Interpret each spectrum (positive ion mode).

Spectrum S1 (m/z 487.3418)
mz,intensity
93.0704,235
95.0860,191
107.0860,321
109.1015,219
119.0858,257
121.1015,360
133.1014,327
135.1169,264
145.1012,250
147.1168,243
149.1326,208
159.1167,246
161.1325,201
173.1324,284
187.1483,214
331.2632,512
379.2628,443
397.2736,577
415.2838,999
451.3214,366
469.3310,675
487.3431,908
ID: Composition C30H47O5+; not identified further. Confidence 1.00. RT = 3.7 min.
Fragment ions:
487.3431 = C30H47O5+ (precursor)
469.3310 = C30H45O4+ (H2O lost)
451.3214 = C30H43O3+ (2 H2O lost)
415.2838 = C26H39O4+ (C4H8O lost)
397.2736 = C26H37O3+ (C4H10O2 lost)
331.2632 = C22H35O2+
187.1483 = C14H19+
173.1324 = C13H17+
161.1325 = C12H17+
159.1167 = C12H15+
149.1326 = C11H17+
147.1168 = C11H15+
145.1012 = C11H13+
135.1169 = C10H15+
121.1015 = C9H13+
119.0858 = C9H11+
109.1015 = C8H13+
107.0860 = C8H11+
95.0860 = C7H11+
93.0704 = C7H9+

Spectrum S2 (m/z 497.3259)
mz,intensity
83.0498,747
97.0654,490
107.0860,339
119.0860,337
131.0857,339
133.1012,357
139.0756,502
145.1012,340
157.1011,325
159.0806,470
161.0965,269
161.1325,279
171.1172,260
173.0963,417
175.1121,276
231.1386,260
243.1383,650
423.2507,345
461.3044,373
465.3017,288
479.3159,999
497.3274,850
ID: Tentative composition C31H45O5+. Confidence 0.81. RT = 3.7 min.
Fragment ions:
497.3274 = C31H45O5+ (precursor)
479.3159 = C31H43O4+ (H2O lost)
465.3017 = C30H41O4+ (CH4O lost)
461.3044 = C31H41O3+ (2 H2O lost)
243.1383 = C16H19O2+
231.1386 = C15H19O2+
175.1121 = C12H15O+
173.0963 = C12H13O+
171.1172 = C13H15+
161.1325 = C12H17+
161.0965 = C11H13O+
159.0806 = C11H11O+
157.1011 = C12H13+
145.1012 = C11H13+
139.0756 = C8H11O2+
131.0857 = C10H11+
119.0860 = C9H11+
107.0860 = C8H11+
97.0654 = C6H9O+
83.0498 = C5H7O+

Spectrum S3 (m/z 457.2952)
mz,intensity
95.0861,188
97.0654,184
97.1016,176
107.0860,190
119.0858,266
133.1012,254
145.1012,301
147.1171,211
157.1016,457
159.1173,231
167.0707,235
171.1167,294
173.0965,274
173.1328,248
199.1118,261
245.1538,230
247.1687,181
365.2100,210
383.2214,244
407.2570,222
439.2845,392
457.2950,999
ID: Composition C28H41O5+; not identified further. Confidence 0.99. RT = 3.7 min.
Fragment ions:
457.2950 = C28H41O5+ (precursor)
439.2845 = C28H39O4+ (H2O lost)
383.2214 = C24H31O4+ (C4H10O lost)
245.1538 = C16H21O2+
199.1118 = C14H15O+
173.1328 = C13H17+
173.0965 = C12H13O+
171.1167 = C13H15+
167.0707 = C9H11O3+
159.1173 = C12H15+
157.1016 = C12H13+
147.1171 = C11H15+
145.1012 = C11H13+
119.0858 = C9H11+
107.0860 = C8H11+
97.1016 = C7H13+
97.0654 = C6H9O+
95.0861 = C7H11+

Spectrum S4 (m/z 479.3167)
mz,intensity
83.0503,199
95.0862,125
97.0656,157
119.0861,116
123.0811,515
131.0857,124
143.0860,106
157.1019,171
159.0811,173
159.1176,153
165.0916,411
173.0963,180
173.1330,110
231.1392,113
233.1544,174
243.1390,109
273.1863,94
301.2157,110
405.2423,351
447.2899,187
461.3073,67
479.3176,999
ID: Tentative composition C31H43O4+. Confidence 0.78. May be an in-source fragment of S2. RT = 3.8 min.
Fragment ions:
479.3176 = C31H43O4+ (precursor)
461.3073 = C31H41O3+ (H2O lost)
447.2899 = C30H39O3+ (CH4O lost)
405.2423 = C27H33O3+ (C4H10O lost)
273.1863 = C18H25O2+
243.1390 = C16H19O2+
233.1544 = C15H21O2+
231.1392 = C15H19O2+
173.1330 = C13H17+
173.0963 = C12H13O+
165.0916 = C10H13O2+
159.1176 = C12H15+
159.0811 = C11H11O+
157.1019 = C12H13+
143.0860 = C11H11+
131.0857 = C10H11+
123.0811 = C8H11O+
119.0861 = C9H11+
97.0656 = C6H9O+
95.0862 = C7H11+
83.0503 = C5H7O+

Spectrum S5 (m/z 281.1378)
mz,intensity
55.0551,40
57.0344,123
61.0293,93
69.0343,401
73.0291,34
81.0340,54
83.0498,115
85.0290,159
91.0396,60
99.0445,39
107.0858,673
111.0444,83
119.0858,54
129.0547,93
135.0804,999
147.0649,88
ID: Composition C15H21O5+; not identified further. Confidence 1.00. RT = 3.8 min.
Fragment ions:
147.0649 = C6H11O4+
135.0804 = C9H11O+
129.0547 = C6H9O3+
119.0858 = C9H11+
111.0444 = C6H7O2+
107.0858 = C8H11+
91.0396 = C3H7O3+
85.0290 = C4H5O2+
83.0498 = C5H7O+
81.0340 = C5H5O+
69.0343 = C4H5O+
61.0293 = C2H5O2+
57.0344 = C3H5O+
Candidates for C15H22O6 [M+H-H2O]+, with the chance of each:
Cc1ccc(C2OC(CO)C(O)C(C(O)CO)O2)cc1C 27%
Cc1ccc(C2OCC(O)C(C(O)C(O)CO)O2)cc1C 9%
Cc1ccc(C2OCC(O)C(C(O)C(O)CO)O2)c(C)c1 7%
other 57%

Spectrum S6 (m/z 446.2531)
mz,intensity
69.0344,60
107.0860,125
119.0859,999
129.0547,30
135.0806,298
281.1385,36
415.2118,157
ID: Likely formula C25H32O6 ([M+NH4]+, ion C25H36NO6+). Confidence 0.90. RT = 3.8 min.
Fragment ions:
415.2118 = C24H31O6+ (CH5N lost)
135.0806 = C9H11O+
119.0859 = C9H11+
107.0860 = C8H11+
69.0344 = C4H5O+
Candidates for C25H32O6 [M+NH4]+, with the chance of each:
Cc1ccc(C2OC(C(O)CO)C3OC(c4ccc(C)c(C)c4)OC(C)C3O2)cc1C 13%
Cc1ccc(C2OC3COC(c4ccc(C(C)C)cc4)OC3C(C(O)CO)O2)cc1C 9%
Cc1ccc(C2OCC3OC(c4ccc(C(C)C)cc4)OC(C(O)CO)C3O2)cc1C 5%
other 73%

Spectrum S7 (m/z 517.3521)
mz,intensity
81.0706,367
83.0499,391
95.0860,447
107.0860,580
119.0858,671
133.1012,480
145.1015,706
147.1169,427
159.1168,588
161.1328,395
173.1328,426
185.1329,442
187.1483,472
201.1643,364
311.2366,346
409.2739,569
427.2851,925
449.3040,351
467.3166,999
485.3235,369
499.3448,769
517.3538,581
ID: Composition C31H49O6+; not identified further. Confidence 0.99. RT = 3.9 min.
Fragment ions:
517.3538 = C31H49O6+ (precursor)
499.3448 = C31H47O5+ (H2O lost)
467.3166 = C30H43O4+ (CH6O2 lost)
427.2851 = C27H39O4+ (C4H10O2 lost)
311.2366 = C22H31O+
201.1643 = C15H21+
187.1483 = C14H19+
185.1329 = C14H17+
173.1328 = C13H17+
161.1328 = C12H17+
159.1168 = C12H15+
147.1169 = C11H15+
145.1015 = C11H13+
119.0858 = C9H11+
107.0860 = C8H11+
95.0860 = C7H11+
83.0499 = C5H7O+
81.0706 = C6H9+

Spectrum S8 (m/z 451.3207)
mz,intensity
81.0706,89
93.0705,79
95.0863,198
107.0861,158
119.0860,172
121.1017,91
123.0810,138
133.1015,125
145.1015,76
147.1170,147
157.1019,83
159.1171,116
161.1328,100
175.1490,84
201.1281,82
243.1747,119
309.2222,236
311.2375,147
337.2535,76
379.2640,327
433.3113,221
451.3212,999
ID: Composition C30H43O3+; not identified further. Confidence 1.00. RT = 3.9 min.
Fragment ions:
451.3212 = C30H43O3+ (precursor)
433.3113 = C30H41O2+ (H2O lost)
379.2640 = C26H35O2+ (C4H8O lost)
337.2535 = C24H33O+
311.2375 = C22H31O+
309.2222 = C22H29O+
243.1747 = C17H23O+
201.1281 = C14H17O+
175.1490 = C13H19+
161.1328 = C12H17+
159.1171 = C12H15+
157.1019 = C12H13+
147.1170 = C11H15+
145.1015 = C11H13+
123.0810 = C8H11O+
121.1017 = C9H13+
119.0860 = C9H11+
107.0861 = C8H11+
95.0863 = C7H11+
93.0705 = C7H9+
81.0706 = C6H9+

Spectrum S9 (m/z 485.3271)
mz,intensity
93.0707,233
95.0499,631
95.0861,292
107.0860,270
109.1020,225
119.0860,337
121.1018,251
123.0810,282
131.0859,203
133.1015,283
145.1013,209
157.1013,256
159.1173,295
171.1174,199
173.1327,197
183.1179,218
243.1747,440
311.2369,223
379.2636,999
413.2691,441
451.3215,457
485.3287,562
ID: Composition C30H45O5+; not identified further. Confidence 0.99. Co-elutes with S7, which gives this ion as a fragment: possibly formed in the source. RT = 3.9 min.
Fragment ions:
485.3287 = C30H45O5+ (precursor)
413.2691 = C26H37O4+ (C4H8O lost)
379.2636 = C26H35O2+
311.2369 = C22H31O+
243.1747 = C17H23O+
183.1179 = C14H15+
173.1327 = C13H17+
171.1174 = C13H15+
159.1173 = C12H15+
157.1013 = C12H13+
145.1013 = C11H13+
131.0859 = C10H11+
123.0810 = C8H11O+
121.1018 = C9H13+
119.0860 = C9H11+
109.1020 = C8H13+
107.0860 = C8H11+
95.0861 = C7H11+
95.0499 = C6H7O+
93.0707 = C7H9+

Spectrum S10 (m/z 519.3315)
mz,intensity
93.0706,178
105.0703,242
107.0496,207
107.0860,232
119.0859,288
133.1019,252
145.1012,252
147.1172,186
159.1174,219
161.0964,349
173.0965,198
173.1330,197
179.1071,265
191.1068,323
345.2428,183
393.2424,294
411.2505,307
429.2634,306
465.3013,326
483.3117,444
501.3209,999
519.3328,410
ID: Composition C30H47O7+; not identified further. Confidence 0.99. RT = 3.9 min.
Fragment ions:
519.3328 = C30H47O7+ (precursor)
501.3209 = C30H45O6+ (H2O lost)
483.3117 = C30H43O5+ (2 H2O lost)
465.3013 = C30H41O4+ (3 H2O lost)
429.2634 = C26H37O5+ (C4H10O2 lost)
345.2428 = C22H33O3+
191.1068 = C12H15O2+
179.1071 = C11H15O2+
173.1330 = C13H17+
173.0965 = C12H13O+
161.0964 = C11H13O+
159.1174 = C12H15+
147.1172 = C11H15+
145.1012 = C11H13+
119.0859 = C9H11+
107.0860 = C8H11+
107.0496 = C7H7O+
105.0703 = C8H9+
93.0706 = C7H9+

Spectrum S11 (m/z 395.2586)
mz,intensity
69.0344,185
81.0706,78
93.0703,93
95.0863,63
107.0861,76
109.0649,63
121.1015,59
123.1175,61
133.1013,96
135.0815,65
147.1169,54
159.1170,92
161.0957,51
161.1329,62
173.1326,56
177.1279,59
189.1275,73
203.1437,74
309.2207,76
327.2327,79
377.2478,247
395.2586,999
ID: Composition C26H35O3+; not identified further. Confidence 0.95. RT = 3.9 min.
Fragment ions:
395.2586 = C26H35O3+ (precursor)
377.2478 = C26H33O2+ (H2O lost)
327.2327 = C22H31O2+ (C4H4O lost)
203.1437 = C14H19O+
189.1275 = C13H17O+
177.1279 = C12H17O+
173.1326 = C13H17+
161.1329 = C12H17+
161.0957 = C11H13O+
159.1170 = C12H15+
147.1169 = C11H15+
135.0815 = C9H11O+
123.1175 = C9H15+
121.1015 = C9H13+
109.0649 = C7H9O+
107.0861 = C8H11+
95.0863 = C7H11+
93.0703 = C7H9+
81.0706 = C6H9+
69.0344 = C4H5O+

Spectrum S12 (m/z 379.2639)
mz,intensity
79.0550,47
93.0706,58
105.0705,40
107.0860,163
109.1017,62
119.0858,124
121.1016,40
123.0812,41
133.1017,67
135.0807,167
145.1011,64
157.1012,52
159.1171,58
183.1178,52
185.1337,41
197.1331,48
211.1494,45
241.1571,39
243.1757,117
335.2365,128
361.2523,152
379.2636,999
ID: Tentative composition C26H35O2+. Confidence 0.82. May be an in-source fragment of S8. RT = 3.9 min.
Fragment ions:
379.2636 = C26H35O2+ (precursor)
361.2523 = C26H33O+ (H2O lost)
335.2365 = C24H31O+ (C2H4O lost)
243.1757 = C17H23O+
211.1494 = C16H19+
197.1331 = C15H17+
185.1337 = C14H17+
183.1178 = C14H15+
159.1171 = C12H15+
157.1012 = C12H13+
145.1011 = C11H13+
135.0807 = C9H11O+
123.0812 = C8H11O+
121.1016 = C9H13+
119.0858 = C9H11+
109.1017 = C8H13+
107.0860 = C8H11+
105.0705 = C8H9+
93.0706 = C7H9+
79.0550 = C6H7+

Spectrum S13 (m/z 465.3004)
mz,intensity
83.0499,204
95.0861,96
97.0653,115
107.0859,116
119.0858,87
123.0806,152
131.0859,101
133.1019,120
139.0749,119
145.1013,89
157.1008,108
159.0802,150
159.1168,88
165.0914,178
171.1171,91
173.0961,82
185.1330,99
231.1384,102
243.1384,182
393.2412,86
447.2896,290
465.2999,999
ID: Composition C30H41O4+; not identified further. Confidence 0.93. Co-elutes with S10, which gives this ion as a fragment: possibly formed in the source. RT = 4.0 min.
Fragment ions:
465.2999 = C30H41O4+ (precursor)
447.2896 = C30H39O3+ (H2O lost)
243.1384 = C16H19O2+
231.1384 = C15H19O2+
185.1330 = C14H17+
173.0961 = C12H13O+
171.1171 = C13H15+
165.0914 = C10H13O2+
159.1168 = C12H15+
159.0802 = C11H11O+
157.1008 = C12H13+
145.1013 = C11H13+
139.0749 = C8H11O2+
131.0859 = C10H11+
123.0806 = C8H11O+
119.0858 = C9H11+
107.0859 = C8H11+
97.0653 = C6H9O+
95.0861 = C7H11+
83.0499 = C5H7O+

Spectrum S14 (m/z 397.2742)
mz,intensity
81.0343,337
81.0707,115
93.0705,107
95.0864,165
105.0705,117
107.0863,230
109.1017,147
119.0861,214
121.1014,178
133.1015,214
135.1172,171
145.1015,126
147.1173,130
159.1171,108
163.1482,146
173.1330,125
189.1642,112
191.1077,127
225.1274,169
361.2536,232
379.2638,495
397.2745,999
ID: Composition C26H37O3+; not identified further. Confidence 0.99. RT = 4.0 min.
Fragment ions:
397.2745 = C26H37O3+ (precursor)
379.2638 = C26H35O2+ (H2O lost)
361.2536 = C26H33O+ (2 H2O lost)
225.1274 = C16H17O+
191.1077 = C12H15O2+
189.1642 = C14H21+
173.1330 = C13H17+
163.1482 = C12H19+
159.1171 = C12H15+
147.1173 = C11H15+
145.1015 = C11H13+
135.1172 = C10H15+
121.1014 = C9H13+
119.0861 = C9H11+
109.1017 = C8H13+
107.0863 = C8H11+
105.0705 = C8H9+
95.0864 = C7H11+
93.0705 = C7H9+
81.0707 = C6H9+
81.0343 = C5H5O+

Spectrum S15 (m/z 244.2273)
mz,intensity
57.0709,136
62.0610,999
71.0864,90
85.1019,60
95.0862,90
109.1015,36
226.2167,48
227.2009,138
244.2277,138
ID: Putatively N-lauroylethanolamine (C14H29NO2, [M+H]+): CCCCCCCCCCCC(=O)NCCO The spectrum does not place double bonds or branches. RT = 4.0 min.
Fragment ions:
244.2277 = C14H30NO2+ (precursor)
227.2009 = C14H27O2+ (NH3 lost)
226.2167 = C14H28NO+ (H2O lost)
109.1015 = C8H13+
95.0862 = C7H11+
71.0864 = C5H11+
62.0610 = C2H8NO+
57.0709 = C4H9+

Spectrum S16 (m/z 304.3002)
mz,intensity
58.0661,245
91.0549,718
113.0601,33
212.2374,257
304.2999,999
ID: [M]+ of C21H38N: Benzododecinium, CCCCCCCCCCCC[N+](C)(C)Cc1ccccc1, or an isomer much like it. Confidence 0.97. RT = 4.1 min.
Fragment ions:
304.2999 = C21H38N+ (precursor)
212.2374 = C14H30N+ (C7H8 lost)
91.0549 = C7H7+
58.0661 = C3H8N+
Candidates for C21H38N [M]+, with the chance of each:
Benzododecinium, CCCCCCCCCCCC[N+](C)(C)Cc1ccccc1 97%
other 3%

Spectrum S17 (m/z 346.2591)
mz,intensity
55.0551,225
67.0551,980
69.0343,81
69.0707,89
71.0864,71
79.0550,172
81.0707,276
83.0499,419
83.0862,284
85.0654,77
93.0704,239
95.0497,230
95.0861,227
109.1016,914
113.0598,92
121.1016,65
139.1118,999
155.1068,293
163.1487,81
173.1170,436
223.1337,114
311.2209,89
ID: Likely formula C18H32O5 ([M+NH4]+, ion C18H36NO5+). Confidence 0.98. RT = 4.2 min.
Fragment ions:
173.1170 = C9H17O3+
163.1487 = C12H19+
155.1068 = C9H15O2+
139.1118 = C9H15O+
121.1016 = C9H13+
113.0598 = C6H9O2+
109.1016 = C8H13+
95.0861 = C7H11+
95.0497 = C6H7O+
93.0704 = C7H9+
85.0654 = C5H9O+
83.0862 = C6H11+
83.0499 = C5H7O+
81.0707 = C6H9+
79.0550 = C6H7+
71.0864 = C5H11+
69.0707 = C5H9+
69.0343 = C4H5O+
67.0551 = C5H7+
55.0551 = C4H7+

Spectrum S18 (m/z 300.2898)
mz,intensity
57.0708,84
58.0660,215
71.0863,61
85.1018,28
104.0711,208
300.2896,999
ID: Composition C18H38NO2+; not identified further. Confidence 1.00. RT = 4.2 min.
Fragment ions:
300.2896 = C18H38NO2+ (precursor)
104.0711 = C4H10NO2+
85.1018 = C6H13+
71.0863 = C5H11+
58.0660 = C3H8N+
57.0708 = C4H9+
Candidates, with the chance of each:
laurcetium, CCCCCCCCCCCC[N+](C)(C)CC(=O)OCC as [M]+ 6%
carboxymethyl-dimethyl-tetradecylazanium, CCCCCCCCCCCCCC[N+](C)(C)CC(=O)O as [M+H]+ 4%
other 90%

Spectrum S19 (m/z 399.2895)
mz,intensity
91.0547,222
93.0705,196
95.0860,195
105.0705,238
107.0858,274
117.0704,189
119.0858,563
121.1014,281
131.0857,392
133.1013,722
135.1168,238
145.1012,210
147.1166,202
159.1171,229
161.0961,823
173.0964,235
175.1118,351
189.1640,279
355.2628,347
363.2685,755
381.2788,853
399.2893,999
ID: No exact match. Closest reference: 9-acetyl-17-hydroxy-10,14-dimethyl-20-oxahexacyclo[11.9.0.0<2,10>.0<4,9>.0<14, 19>.0<19,21>]docosane, CC(=O)C12CCCCC1CC1C3CC4OC45CC(O)CCC5(C)C3CCC12C ([M+H-H2O]+ 369.2788), shifted by +30.0106 (+CH2O). That gives C26H39O3+. The scaffold is a hypothesis. RT = 4.2 min.
Fragment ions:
399.2893 = C26H39O3+ (precursor)
381.2788 = C26H37O2+ (H2O lost)
363.2685 = C26H35O+ (2 H2O lost)
355.2628 = C24H35O2+ (C2H4O lost)
175.1118 = C12H15O+
173.0964 = C12H13O+
161.0961 = C11H13O+
159.1171 = C12H15+
147.1166 = C11H15+
145.1012 = C11H13+
135.1168 = C10H15+
131.0857 = C10H11+
121.1014 = C9H13+
119.0858 = C9H11+
117.0704 = C9H9+
107.0858 = C8H11+
105.0705 = C8H9+
95.0860 = C7H11+
93.0705 = C7H9+
91.0547 = C7H7+

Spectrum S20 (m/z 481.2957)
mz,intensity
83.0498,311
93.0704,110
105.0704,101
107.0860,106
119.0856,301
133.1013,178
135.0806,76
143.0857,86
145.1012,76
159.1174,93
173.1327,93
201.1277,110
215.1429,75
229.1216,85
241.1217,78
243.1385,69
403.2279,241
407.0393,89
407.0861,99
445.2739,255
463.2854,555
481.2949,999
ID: Composition C30H41O5+; not identified further. Confidence 0.99. RT = 4.3 min.
Fragment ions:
481.2949 = C30H41O5+ (precursor)
463.2854 = C30H39O4+ (H2O lost)
445.2739 = C30H37O3+ (2 H2O lost)
403.2279 = C27H31O3+ (C3H10O2 lost)
243.1385 = C16H19O2+
215.1429 = C15H19O+
201.1277 = C14H17O+
173.1327 = C13H17+
159.1174 = C12H15+
145.1012 = C11H13+
143.0857 = C11H11+
135.0806 = C9H11O+
119.0856 = C9H11+
107.0860 = C8H11+
105.0704 = C8H9+
93.0704 = C7H9+
83.0498 = C5H7O+

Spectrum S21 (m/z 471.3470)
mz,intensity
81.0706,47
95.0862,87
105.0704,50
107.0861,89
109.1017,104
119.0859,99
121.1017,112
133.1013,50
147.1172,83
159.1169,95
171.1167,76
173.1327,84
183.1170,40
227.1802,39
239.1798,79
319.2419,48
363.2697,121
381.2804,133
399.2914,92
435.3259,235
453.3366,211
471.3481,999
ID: Composition C30H47O4+; not identified further. Confidence 1.00. RT = 4.3 min.
Fragment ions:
471.3481 = C30H47O4+ (precursor)
453.3366 = C30H45O3+ (H2O lost)
435.3259 = C30H43O2+ (2 H2O lost)
399.2914 = C26H39O3+ (C4H8O lost)
381.2804 = C26H37O2+ (C4H10O2 lost)
239.1798 = C18H23+
227.1802 = C17H23+
183.1170 = C14H15+
173.1327 = C13H17+
171.1167 = C13H15+
159.1169 = C12H15+
147.1172 = C11H15+
121.1017 = C9H13+
119.0859 = C9H11+
109.1017 = C8H13+
107.0861 = C8H11+
105.0704 = C8H9+
95.0862 = C7H11+
81.0706 = C6H9+

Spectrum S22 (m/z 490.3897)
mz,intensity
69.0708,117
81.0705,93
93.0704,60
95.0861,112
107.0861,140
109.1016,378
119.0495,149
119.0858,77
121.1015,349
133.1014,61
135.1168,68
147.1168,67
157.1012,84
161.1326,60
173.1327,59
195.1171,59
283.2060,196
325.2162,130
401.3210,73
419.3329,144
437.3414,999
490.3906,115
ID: Likely formula C30H48O4 ([M+NH4]+, ion C30H52NO4+). Confidence 0.95. RT = 4.4 min.
Fragment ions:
490.3906 = C30H52NO4+ (precursor)
437.3414 = C30H45O2+ (2 H2O + NH3 lost)
419.3329 = C30H43O+ (H9NO3 lost)
401.3210 = C30H41+ (H11NO4 lost)
195.1171 = C15H15+
173.1327 = C13H17+
161.1326 = C12H17+
157.1012 = C12H13+
147.1168 = C11H15+
135.1168 = C10H15+
121.1015 = C9H13+
119.0858 = C9H11+
119.0495 = C8H7O+
109.1016 = C8H13+
107.0861 = C8H11+
95.0861 = C7H11+
93.0704 = C7H9+
81.0705 = C6H9+
69.0708 = C5H9+

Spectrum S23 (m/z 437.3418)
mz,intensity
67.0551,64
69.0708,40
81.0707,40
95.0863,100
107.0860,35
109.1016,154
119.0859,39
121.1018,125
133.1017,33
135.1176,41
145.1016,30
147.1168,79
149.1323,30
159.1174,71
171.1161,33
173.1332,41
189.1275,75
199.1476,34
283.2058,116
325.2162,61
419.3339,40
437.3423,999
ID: Composition C30H45O2+; not identified further. Confidence 1.00. Possibly an in-source product of S22. RT = 4.4 min.
Fragment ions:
437.3423 = C30H45O2+ (precursor)
419.3339 = C30H43O+ (H2O lost)
325.2162 = C22H29O2+
283.2058 = C20H27O+
189.1275 = C13H17O+
173.1332 = C13H17+
159.1174 = C12H15+
149.1323 = C11H17+
147.1168 = C11H15+
145.1016 = C11H13+
135.1176 = C10H15+
121.1018 = C9H13+
119.0859 = C9H11+
109.1016 = C8H13+
107.0860 = C8H11+
95.0863 = C7H11+
81.0707 = C6H9+
69.0708 = C5H9+
67.0551 = C5H7+

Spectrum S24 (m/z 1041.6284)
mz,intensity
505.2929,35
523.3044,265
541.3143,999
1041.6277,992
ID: Unassigned. RT = 4.4 min

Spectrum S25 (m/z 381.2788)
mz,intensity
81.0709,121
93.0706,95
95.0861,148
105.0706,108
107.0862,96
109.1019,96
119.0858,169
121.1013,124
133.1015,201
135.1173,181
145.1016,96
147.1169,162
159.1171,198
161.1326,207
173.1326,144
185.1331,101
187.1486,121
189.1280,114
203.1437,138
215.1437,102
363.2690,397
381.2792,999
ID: Composition C26H37O2+; not identified further. Confidence 1.00. RT = 4.4 min.
Fragment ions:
381.2792 = C26H37O2+ (precursor)
363.2690 = C26H35O+ (H2O lost)
215.1437 = C15H19O+
203.1437 = C14H19O+
189.1280 = C13H17O+
187.1486 = C14H19+
185.1331 = C14H17+
173.1326 = C13H17+
161.1326 = C12H17+
159.1171 = C12H15+
147.1169 = C11H15+
145.1016 = C11H13+
135.1173 = C10H15+
121.1013 = C9H13+
119.0858 = C9H11+
109.1019 = C8H13+
107.0862 = C8H11+
105.0706 = C8H9+
95.0861 = C7H11+
93.0706 = C7H9+
81.0709 = C6H9+

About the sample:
Organism: Aglaia simplicifolia
Acquired on: Q Exactive
Study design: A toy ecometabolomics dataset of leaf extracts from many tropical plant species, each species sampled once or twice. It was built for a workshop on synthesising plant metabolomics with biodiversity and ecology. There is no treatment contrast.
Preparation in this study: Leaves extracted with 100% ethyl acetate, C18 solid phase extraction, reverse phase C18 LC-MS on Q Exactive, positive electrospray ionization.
Extract: ethyl acetate (100%)
Material: leaves
Method: Q Exactive, reverse phase C18, ESI positive
Project: sdiv ecometabolomics toydataset
Accession: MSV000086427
